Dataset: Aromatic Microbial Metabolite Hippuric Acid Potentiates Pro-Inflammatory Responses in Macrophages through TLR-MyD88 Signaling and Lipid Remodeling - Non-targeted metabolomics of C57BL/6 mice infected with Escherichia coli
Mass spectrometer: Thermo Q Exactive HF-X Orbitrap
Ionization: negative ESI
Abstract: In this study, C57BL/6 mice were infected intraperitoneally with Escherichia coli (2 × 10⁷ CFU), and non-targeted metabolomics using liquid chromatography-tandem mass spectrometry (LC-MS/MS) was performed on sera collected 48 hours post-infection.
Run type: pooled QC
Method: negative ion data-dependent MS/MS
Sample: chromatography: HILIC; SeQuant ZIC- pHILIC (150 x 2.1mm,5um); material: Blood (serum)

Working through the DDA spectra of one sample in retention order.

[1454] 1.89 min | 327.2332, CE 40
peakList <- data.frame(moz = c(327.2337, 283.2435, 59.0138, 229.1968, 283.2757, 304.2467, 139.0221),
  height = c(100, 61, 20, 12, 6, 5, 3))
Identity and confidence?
Ion formula C22H31O2-; adduct and structure open. Likely class: Fatty Acyls. May be an in-source fragment.

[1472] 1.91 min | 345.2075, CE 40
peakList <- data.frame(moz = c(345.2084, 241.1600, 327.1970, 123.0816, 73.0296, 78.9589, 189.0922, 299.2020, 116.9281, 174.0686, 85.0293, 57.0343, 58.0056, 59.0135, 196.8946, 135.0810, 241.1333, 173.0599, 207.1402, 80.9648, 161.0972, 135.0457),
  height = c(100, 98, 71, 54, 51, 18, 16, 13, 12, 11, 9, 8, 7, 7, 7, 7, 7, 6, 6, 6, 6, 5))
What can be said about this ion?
Main product ions: 327.1970 C21H27O3-, 241.1600 C17H21O-, 123.0816 C8H11O-. Ion formula C21H29O4-; adduct and structure open. Likely class: Steroids and steroid derivatives.

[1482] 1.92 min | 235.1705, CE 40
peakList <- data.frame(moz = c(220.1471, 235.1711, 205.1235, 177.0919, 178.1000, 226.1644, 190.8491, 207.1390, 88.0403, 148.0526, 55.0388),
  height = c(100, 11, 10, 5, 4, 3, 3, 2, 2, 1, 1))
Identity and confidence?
Fragments: 205.1235 C13H17O2-, 177.0919 C11H13O2-. Ion C15H23O2-, likely [M-H]- of C15H24O2; structure open. Likely class: Phenols.
Candidates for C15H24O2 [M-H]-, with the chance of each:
- 2,6-di-tert-butyl-4-methoxyphenol, COc1cc(C(C)(C)C)c(O)c(C(C)(C)C)c1 (31%)
- 2,5-Di-tert-butyl-4-methoxyphenol, COc1cc(C(C)(C)C)c(O)cc1C(C)(C)C (16%)
- other (53%)

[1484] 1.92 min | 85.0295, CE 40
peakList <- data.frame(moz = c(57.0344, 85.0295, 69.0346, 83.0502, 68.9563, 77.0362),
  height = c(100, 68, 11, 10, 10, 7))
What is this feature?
Ion formula C4H5O2-; adduct and structure open. May be an in-source fragment.

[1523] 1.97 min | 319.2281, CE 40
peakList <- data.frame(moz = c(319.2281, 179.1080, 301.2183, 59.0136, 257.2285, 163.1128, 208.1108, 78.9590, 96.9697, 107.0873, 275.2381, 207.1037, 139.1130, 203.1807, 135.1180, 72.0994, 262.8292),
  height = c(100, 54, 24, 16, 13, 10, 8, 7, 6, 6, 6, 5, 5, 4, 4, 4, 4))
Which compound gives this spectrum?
Fragments: 301.2183 C20H29O2-, 179.1080 C11H15O2-. Lipid FA 20:4;O (C20H32O3, [M-H]-), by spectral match. The places of the oxygens and of any double bond are not determined.

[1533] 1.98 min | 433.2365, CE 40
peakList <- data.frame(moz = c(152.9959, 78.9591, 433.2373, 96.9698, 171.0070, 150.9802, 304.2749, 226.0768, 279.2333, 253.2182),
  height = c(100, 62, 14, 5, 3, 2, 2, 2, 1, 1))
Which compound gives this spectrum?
Ion formula C21H38O7P-; adduct and structure open.

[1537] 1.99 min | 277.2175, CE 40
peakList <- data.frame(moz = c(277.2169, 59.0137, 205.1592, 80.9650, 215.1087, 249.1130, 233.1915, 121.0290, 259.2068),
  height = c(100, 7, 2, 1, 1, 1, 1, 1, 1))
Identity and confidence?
Ion formula C18H29O2-; adduct and structure open.

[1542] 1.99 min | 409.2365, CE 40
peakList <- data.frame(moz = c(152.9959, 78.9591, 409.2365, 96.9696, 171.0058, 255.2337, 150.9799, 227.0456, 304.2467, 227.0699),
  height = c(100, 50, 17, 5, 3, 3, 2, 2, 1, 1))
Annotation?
Main product ions: 152.9959 C3H6O5P-, 96.9696 H2O4P-, 78.9591 O3P-. Ion formula C19H38O7P-; adduct and structure open.

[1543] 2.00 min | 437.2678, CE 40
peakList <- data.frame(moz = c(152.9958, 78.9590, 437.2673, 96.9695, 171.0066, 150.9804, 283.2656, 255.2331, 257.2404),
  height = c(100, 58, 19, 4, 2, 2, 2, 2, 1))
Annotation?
[M-H]- of LPA 18:0, C21H43O7P; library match, given at the level the spectrum supports.

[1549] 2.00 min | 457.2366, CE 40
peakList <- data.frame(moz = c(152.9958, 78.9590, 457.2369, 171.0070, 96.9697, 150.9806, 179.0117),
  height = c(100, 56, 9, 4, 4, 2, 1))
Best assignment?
Main product ions: 171.0070 C3H8O6P-, 152.9958 C3H6O5P-, 78.9590 O3P-. Ion formula C23H38O7P-; adduct and structure open. Likely class: Glycerophospholipids.

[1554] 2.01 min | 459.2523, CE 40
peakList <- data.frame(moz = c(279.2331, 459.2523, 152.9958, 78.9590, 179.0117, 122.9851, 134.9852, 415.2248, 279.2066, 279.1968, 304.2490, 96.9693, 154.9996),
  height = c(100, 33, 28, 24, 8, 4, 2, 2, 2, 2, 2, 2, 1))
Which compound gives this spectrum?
Tentative composition C23H40O7P-.

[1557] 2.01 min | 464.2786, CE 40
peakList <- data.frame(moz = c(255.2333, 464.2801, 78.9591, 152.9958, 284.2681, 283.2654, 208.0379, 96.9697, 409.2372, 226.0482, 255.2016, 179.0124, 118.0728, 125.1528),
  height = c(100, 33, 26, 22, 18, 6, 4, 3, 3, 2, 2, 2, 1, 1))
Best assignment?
Ion C22H43NO7P-, likely [M-H]- of C22H44NO7P; structure open.
